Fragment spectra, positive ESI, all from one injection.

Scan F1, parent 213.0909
{"mz_values": [91.055, 103.055, 107.049, 121.029, 135.044, 167.085, 195.080, 213.091], "intensity_values": [0.11, 0.07, 0.41, 0.06, 1.00, 0.10, 0.05, 0.82], "ann": ["C7H7+", "C8H7+", "C7H7O+", "C7H5O2+ (loss of C7H8)", "C8H7O2+ (loss of C6H6)", "C13H11+ (loss of CH2O2)", "C14H11O+ (loss of H2O)", "precursor"]}
ID: The ion is C14H13O2+. Confidence 1.00. RT 4.6 min.

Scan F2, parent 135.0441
{"mz_values": [55.055, 67.055, 79.055, 81.070, 91.055, 93.070, 95.049, 105.070, 106.073, 107.049, 107.086, 109.065, 117.070, 135.044], "intensity_values": [0.06, 0.14, 0.42, 0.08, 0.12, 0.72, 0.09, 0.09, 0.05, 1.00, 0.92, 0.05, 0.05, 0.50], "ann": ["", "", "C6H7+ (loss of C2O2)", "", "C7H7+ (loss of CO2)", "", "", "", "", "C7H7O+ (loss of CO)", "", "", "", "precursor"]}
ID: The ion is C8H7O2+. Possibly formed in the source. Confidence 1.00. RT 4.6 min.

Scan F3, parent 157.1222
{"mz_values": [55.055, 57.034, 57.071, 67.055, 69.071, 71.086, 79.055, 81.070, 83.050, 93.070, 95.086, 97.065, 97.102, 99.081, 121.101, 129.070, 139.112, 157.122], "intensity_values": [0.48, 0.09, 0.12, 0.14, 1.00, 0.17, 0.27, 0.23, 0.63, 0.43, 0.31, 0.26, 0.40, 0.09, 0.23, 0.15, 0.48, 0.30], "ann": ["C4H7+", "C3H5O+", "C4H9+", "C5H7+ (loss of C4H10O2)", "C5H9+ (loss of C4H8O2)", "C5H11+ (loss of C4H6O2)", "C6H7+ (loss of C3H10O2)", "C6H9+ (loss of C3H8O2)", "C5H7O+ (loss of C4H10O)", "C7H9+ (loss of C2H8O2)", "C7H11+ (loss of C2H6O2)", "C6H9O+ (loss of C3H8O)", "C7H13+ (loss of C2H4O2)", "C6H11O+ (loss of C3H6O)", "C9H13+ (loss of 2 H2O)", "", "C9H15O+ (loss of H2O)", "precursor"]}
ID: C9H17O2+; most likely C9H16O2 as [M+H]+. No structure assigned. Confidence 0.91. RT 4.7 min.
Ranked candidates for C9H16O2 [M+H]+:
  Delta-nonalactone, CCCCC1CCCC(=O)O1 (28%)
  -Nonanolactone, CCCCCC1CCC(=O)O1 (14%)
  3-Methyl-4-octanolide, CCCCC1OC(=O)CC1C (5%)
  4-Hydroxynonenal, CCCCCC(O)C=CC=O (3%)
  other (50%)

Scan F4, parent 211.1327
{"mz_values": [55.055, 67.055, 79.055, 81.034, 81.070, 83.050, 83.086, 91.055, 95.050, 105.070, 111.081, 119.086, 133.101, 147.117, 157.101, 175.112, 193.122, 211.133], "intensity_values": [0.16, 0.17, 0.19, 1.00, 0.24, 0.34, 0.43, 0.22, 0.36, 0.18, 0.16, 0.20, 0.15, 0.18, 0.25, 0.24, 0.54, 0.23], "ann": ["C4H7+", "C5H7+", "C6H7+", "C5H5O+", "C6H9+", "C5H7O+", "C6H11+", "C7H7+", "C6H7O+", "C8H9+", "C7H11O+", "C9H11+ (loss of C3H8O3)", "C10H13+ (loss of C2H6O3)", "C11H15+ (loss of CH2O2 + H2O)", "C12H13+ (loss of 3 H2O)", "C12H15O+ (loss of 2 H2O)", "C12H17O2+ (loss of H2O)", "precursor"]}
ID: The ion is C12H19O3+. Confidence 1.00. RT 4.7 min.
Ranked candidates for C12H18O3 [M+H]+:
  2-furan-octanoic acid, O=C(O)CCCCCCCc1ccco1 (29%)
  other (71%)

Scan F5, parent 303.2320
{"mz_values": [81.070, 93.070, 107.086, 109.101, 121.101, 123.117, 143.085, 147.117, 149.096, 159.117, 175.112, 189.128, 199.148, 255.211, 257.190, 273.220, 285.185, 303.231], "intensity_values": [0.10, 0.11, 0.10, 0.16, 0.11, 0.24, 0.09, 0.11, 0.32, 0.12, 0.11, 0.11, 0.11, 0.33, 0.18, 0.12, 0.14, 1.00], "ann": ["C6H9+", "C7H9+", "C8H11+", "C8H13+", "C9H13+", "C9H15+", "C11H11+", "C11H15+", "C10H13O+", "C12H15+", "C12H15O+", "C13H17O+", "C15H19+", "C19H27+ (loss of CH4O2)", "C18H25O+ (loss of C2H6O)", "", "", "precursor"]}
ID: The ion is C20H31O2+. Confidence 1.00. RT 4.8 min.

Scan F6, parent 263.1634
{"mz_values": [79.055, 81.070, 93.070, 95.050, 95.086, 97.065, 107.086, 109.065, 109.102, 119.085, 121.101, 131.085, 133.101, 135.117, 151.039, 199.148, 217.159, 263.164], "intensity_values": [0.11, 0.14, 0.19, 0.11, 0.16, 0.11, 0.15, 0.26, 0.11, 0.13, 0.29, 0.10, 0.09, 0.13, 0.10, 0.09, 0.23, 1.00], "ann": ["C6H7+", "C6H9+", "C7H9+", "C6H7O+", "C7H11+", "C6H9O+", "C8H11+", "C7H9O+", "C8H13+", "C9H11+", "C9H13+", "C10H11+", "C10H13+", "C10H15+", "C8H7O3+", "C15H19+ (loss of CH2O2 + H2O)", "C15H21O+ (loss of CH2O2)", "precursor"]}
ID: C16H23O3+; most likely C16H22O3 as [M+H]+. No structure assigned. Confidence 0.93. RT 4.8 min.

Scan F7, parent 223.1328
{"mz_values": [56.966, 81.034, 81.070, 93.070, 95.049, 95.086, 99.081, 107.086, 117.070, 121.101, 137.096, 145.102, 163.112, 176.981, 177.127, 199.996, 205.159, 223.132], "intensity_values": [0.06, 0.05, 0.10, 0.06, 0.15, 0.14, 0.06, 0.08, 0.05, 0.05, 0.05, 0.05, 0.06, 0.11, 0.05, 0.10, 0.06, 1.00], "ann": ["", "C5H5O+", "C6H9+", "C7H9+", "C6H7O+", "C7H11+", "C6H11O+", "C8H11+", "C9H9+", "C9H13+", "C9H13O+ (loss of C4H6O2)", "C11H13+ (loss of C2H6O3)", "C11H15O+ (loss of C2H4O2)", "", "C12H17O+ (loss of CH2O2)", "", "", "precursor"]}
ID: The ion is C13H19O3+. Confidence 0.99. RT 4.8 min.

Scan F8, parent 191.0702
{"mz_values": [93.070, 103.055, 105.070, 107.049, 117.070, 118.041, 121.101, 130.041, 131.049, 131.086, 135.081, 145.101, 148.052, 163.075, 173.060, 173.096, 176.047, 191.070], "intensity_values": [0.08, 0.51, 0.10, 0.08, 0.07, 0.29, 0.09, 0.11, 0.68, 0.11, 0.11, 0.13, 0.29, 0.43, 0.13, 0.08, 0.43, 1.00], "ann": ["C7H9+ (loss of C4H2O3)", "C8H7+ (loss of C3H4O3)", "C8H9+ (loss of C3H2O3)", "C7H7O+ (loss of C4H4O2)", "C9H9+ (loss of C2H2O3)", "C8H6O+•", "", "C9H6O+•", "C9H7O+ (loss of C2H4O2)", "", "C9H11O+ (loss of C2O2)", "", "C9H8O2+•", "C10H11O2+ (loss of CO)", "C11H9O2+ (loss of H2O)", "", "C10H8O3+•", "precursor"]}
ID: The ion is C11H11O3+. Confidence 1.00. RT 4.8 min.

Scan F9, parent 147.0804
{"mz_values": [64.928, 79.055, 88.953, 91.055, 97.008, 105.070, 106.074, 107.049, 117.071, 119.049, 119.086, 122.019, 123.964, 124.015, 129.069, 130.029, 132.057, 147.080], "intensity_values": [0.01, 0.01, 0.01, 0.16, 0.01, 0.10, 0.01, 0.05, 0.01, 0.12, 0.17, 0.02, 0.06, 0.12, 0.01, 0.02, 0.03, 1.00], "ann": ["", "C6H7+ (loss of C4H4O)", "", "C7H7+ (loss of C3H4O)", "", "C8H9+ (loss of C2H2O)", "", "C7H7O+ (loss of C3H4)", "C9H9+ (loss of CH2O)", "C8H7O+ (loss of C2H4)", "C9H11+ (loss of CO)", "", "", "", "C10H9+ (loss of H2O)", "", "C9H8O+•", "precursor"]}
ID: The ion is C10H11O+. Confidence 1.00. RT 4.8 min.

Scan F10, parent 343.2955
{"mz_values": [95.086, 109.101, 240.232, 241.235], "intensity_values": [0.05, 0.04, 1.00, 0.09], "ann": ["C7H11+", "C8H13+", "C15H30NO+", ""]}
ID: The ion is C19H39N2O3+. Confidence 1.00. RT 4.9 min.

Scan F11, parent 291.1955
{"mz_values": [57.071, 67.055, 79.055, 81.070, 85.065, 93.070, 95.050, 95.086, 107.086, 109.065, 121.101, 135.080, 149.096, 165.091, 242.247, 245.190, 273.185, 291.195], "intensity_values": [0.13, 0.16, 0.17, 0.18, 0.13, 0.21, 0.13, 0.13, 0.15, 0.20, 0.17, 0.45, 0.12, 0.13, 0.12, 0.16, 0.25, 1.00], "ann": ["", "C5H7+", "C6H7+", "C6H9+", "C5H9O+", "C7H9+", "C6H7O+", "C7H11+", "C8H11+", "C7H9O+", "C9H13+", "C9H11O+", "C10H13O+", "C10H13O2+", "", "C17H25O+ (loss of CH2O2)", "C18H25O2+ (loss of H2O)", "precursor"]}
ID: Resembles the [M+H-H2O]+ spectrum of FA 18:4;O (m/z 275.2006); the precursor differs by +O. That gives C18H27O3+. The scaffold is a hypothesis. RT 5.1 min.

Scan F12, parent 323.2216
{"mz_values": [67.055, 81.070, 93.071, 95.086, 99.081, 113.096, 121.101, 133.101, 157.101, 173.132, 185.133, 241.195, 259.206, 260.208, 287.201, 305.175, 305.210, 323.217], "intensity_values": [0.09, 0.08, 0.07, 0.12, 0.07, 0.10, 0.11, 0.08, 0.07, 1.00, 0.10, 0.24, 0.97, 0.09, 0.21, 0.07, 0.17, 0.28], "ann": ["C5H7+", "C6H9+", "C7H9+", "C7H11+", "C6H11O+", "C7H13O+", "C9H13+", "C10H13+", "C12H13+", "C13H17+", "", "", "C18H27O+ (loss of CH2O2 + H2O)", "", "C19H27O2+ (loss of 2 H2O)", "", "", ""]}
ID: The ion is C19H31O4+. Confidence 0.99. RT 5.1 min.

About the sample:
MS platform: Q Exactive
Sample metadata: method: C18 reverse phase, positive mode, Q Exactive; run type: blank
Study: ONR Primary - Stool and Plasma
Keywords: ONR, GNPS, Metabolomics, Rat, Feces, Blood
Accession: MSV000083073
